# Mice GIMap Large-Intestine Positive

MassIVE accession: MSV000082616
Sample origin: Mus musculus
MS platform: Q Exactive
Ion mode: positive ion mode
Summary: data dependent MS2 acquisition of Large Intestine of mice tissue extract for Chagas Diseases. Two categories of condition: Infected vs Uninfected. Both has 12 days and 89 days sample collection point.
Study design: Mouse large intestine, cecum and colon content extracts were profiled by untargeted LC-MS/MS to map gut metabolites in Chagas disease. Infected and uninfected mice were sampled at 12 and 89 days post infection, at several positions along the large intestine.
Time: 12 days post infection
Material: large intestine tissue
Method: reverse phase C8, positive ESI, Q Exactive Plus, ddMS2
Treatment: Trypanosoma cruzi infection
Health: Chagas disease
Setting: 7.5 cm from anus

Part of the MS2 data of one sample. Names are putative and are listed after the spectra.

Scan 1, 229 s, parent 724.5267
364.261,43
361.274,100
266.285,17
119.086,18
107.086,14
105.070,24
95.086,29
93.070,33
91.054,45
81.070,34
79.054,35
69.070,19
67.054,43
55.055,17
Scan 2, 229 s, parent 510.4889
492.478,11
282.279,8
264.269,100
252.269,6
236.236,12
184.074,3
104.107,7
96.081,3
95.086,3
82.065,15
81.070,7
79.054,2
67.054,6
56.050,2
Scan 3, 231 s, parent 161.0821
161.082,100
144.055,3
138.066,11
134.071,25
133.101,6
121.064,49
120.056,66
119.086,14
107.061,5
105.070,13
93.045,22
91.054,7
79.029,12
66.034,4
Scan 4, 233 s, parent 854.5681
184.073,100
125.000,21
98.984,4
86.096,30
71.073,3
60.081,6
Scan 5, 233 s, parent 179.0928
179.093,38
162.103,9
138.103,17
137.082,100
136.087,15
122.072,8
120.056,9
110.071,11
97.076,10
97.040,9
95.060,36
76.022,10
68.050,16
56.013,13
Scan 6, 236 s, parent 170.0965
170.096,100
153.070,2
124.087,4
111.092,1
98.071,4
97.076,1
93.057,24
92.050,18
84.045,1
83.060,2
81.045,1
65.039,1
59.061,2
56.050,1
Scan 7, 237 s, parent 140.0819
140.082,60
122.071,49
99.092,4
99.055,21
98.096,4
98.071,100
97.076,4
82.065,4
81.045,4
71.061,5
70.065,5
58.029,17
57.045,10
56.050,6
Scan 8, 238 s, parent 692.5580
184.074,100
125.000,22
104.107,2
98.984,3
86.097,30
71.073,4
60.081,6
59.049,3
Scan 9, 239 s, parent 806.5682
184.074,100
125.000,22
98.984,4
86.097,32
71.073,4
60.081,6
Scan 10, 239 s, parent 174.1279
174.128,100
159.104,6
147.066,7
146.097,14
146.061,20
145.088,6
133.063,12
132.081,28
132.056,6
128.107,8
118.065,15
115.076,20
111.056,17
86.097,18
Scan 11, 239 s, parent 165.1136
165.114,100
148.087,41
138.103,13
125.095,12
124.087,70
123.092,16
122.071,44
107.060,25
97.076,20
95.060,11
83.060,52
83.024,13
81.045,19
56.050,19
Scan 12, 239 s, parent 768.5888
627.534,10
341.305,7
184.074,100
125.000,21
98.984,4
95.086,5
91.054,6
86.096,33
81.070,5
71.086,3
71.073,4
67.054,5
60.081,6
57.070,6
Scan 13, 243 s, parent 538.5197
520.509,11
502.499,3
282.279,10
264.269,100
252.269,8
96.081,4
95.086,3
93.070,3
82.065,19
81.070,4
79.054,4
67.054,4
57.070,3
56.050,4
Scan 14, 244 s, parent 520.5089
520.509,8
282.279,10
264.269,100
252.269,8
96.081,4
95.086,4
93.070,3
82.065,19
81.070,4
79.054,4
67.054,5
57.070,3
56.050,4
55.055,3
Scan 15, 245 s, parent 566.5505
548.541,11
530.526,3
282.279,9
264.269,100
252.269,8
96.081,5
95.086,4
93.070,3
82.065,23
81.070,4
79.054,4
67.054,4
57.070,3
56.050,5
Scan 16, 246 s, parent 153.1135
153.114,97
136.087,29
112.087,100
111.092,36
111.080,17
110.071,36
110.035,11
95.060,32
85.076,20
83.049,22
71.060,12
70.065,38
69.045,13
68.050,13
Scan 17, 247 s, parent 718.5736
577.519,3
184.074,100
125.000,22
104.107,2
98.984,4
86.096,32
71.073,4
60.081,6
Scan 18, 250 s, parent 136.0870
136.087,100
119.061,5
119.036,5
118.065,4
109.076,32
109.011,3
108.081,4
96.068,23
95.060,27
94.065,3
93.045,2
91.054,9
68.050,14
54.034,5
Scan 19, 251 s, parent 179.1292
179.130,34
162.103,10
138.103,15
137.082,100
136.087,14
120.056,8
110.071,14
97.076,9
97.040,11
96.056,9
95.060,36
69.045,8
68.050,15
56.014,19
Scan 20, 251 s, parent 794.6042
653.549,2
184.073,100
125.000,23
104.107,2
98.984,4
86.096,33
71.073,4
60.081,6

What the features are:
1 (724.5267): The ion is C41H75NO7P+. Class: Glycerophospholipids.
2 (510.4889): Level 3: Cer 18:1;O2/14:0 | C32H63NO3 | [M+H]+.
3 (161.0821): The ion is C8H9N4+. Estimated probability 1.00.
4 (854.5681): Level 3: PC 42:10 | C50H80NO8P | [M+H]+.
5 (179.0928): The ion is C8H11N4O+.
6 (170.0965): The ion is C12H12N+. Estimated probability 1.00.
7 (140.0819): Ion C6H10N3O+, likely [M+H]+ of C6H9N3O; structure open.
8 (692.5580): ether phosphatidylcholine; PC O-30:0; C38H78NO7P; [M+H]+.
9 (806.5682): phosphatidylcholine; PC 38:6; C46H80NO8P; [M+H]+.
10 (174.1279): The ion is C12H16N+.
11 (165.1136): The ion is C8H13N4+.
12 (768.5888): ether phosphatidylcholine; PC O-36:4; C44H82NO7P; [M+H]+.
13 (538.5197): Lipid: Cer 18:1;O2/16:0 (C34H67NO3, [M+H]+).
14 (520.5089): Head-group and chain ions give ceramide: Cer 18:1;O2/16:0, C34H67NO3, [M+H-H2O]+. Double-bond positions are not determined.
15 (566.5505): Lipid: Cer 18:1;O2/18:0 (C36H71NO3, [M+H]+).
16 (153.1135): The ion is C7H13N4+.
17 (718.5736): ether phosphatidylcholine; PC O-32:1; C40H80NO7P; [M+H]+.
18 (136.0870): The ion is C7H10N3+. Estimated probability 1.00.
19 (179.1292): The ion is C9H15N4+. Estimated probability 1.00.
20 (794.6042): [M+H]+ of PC O-38:5, C46H84NO7P (rule-based lipid annotation).
